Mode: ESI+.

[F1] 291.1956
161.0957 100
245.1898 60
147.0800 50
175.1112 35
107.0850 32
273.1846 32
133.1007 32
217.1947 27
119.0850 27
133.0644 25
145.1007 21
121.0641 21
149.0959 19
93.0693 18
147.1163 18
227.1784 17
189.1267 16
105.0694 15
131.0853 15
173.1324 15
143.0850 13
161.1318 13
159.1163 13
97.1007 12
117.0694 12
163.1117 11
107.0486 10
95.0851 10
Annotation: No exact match. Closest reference: 7-hydroxy-1,4a-dimethyl-9-oxo-7-propan-2-yl-2,3,4,4b,5,6,10,10a-octahydrophenanthrene-1-carboxylic acid, CC(C)C1(O)C=C2C(=O)CC3C(C)(C(=O)O)CCCC3(C)C2CC1 ([M+H-H2O]+ 317.2111), shifted by -26.0157 (-C2H2). Ion formula C18H27O3+. Treat the relationship as a lead only. Elutes at 12.7 min.

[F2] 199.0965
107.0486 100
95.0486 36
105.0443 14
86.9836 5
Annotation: Ion C10H15O4+, likely [M+H]+ of C10H14O4; structure open. Elutes at 12.9 min.

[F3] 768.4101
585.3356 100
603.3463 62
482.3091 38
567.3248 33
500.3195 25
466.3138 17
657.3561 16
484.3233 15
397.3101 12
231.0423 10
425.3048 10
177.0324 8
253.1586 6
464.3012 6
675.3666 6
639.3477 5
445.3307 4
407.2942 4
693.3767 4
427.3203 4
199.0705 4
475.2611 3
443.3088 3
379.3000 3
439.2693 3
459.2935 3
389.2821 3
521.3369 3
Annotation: No annotation. Elutes at 13.1 min.

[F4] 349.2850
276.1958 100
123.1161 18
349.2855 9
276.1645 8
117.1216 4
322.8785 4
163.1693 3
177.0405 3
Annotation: Assigned ions: 276.1958 C17H26NO2+, 123.1161 C9H15+. Ion formula C21H37N2O2+; adduct and structure open. Elutes at 12.6 min.

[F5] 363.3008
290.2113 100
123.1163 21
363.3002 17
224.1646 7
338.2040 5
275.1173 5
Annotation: Ion C22H39N2O2+, likely [M+H]+ of C22H38N2O2; structure open. Elutes at 12.9 min.

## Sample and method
Organism or sample type: Sorghum bicolor
Acquired on: Orbitrap Fusion
Preparation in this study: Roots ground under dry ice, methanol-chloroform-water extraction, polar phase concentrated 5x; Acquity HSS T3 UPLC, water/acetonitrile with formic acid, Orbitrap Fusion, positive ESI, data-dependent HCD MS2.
Material: root
Method: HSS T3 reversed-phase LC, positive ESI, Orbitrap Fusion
Strain: accession PI29
Title: Sorghum Root Metabolomics
Repository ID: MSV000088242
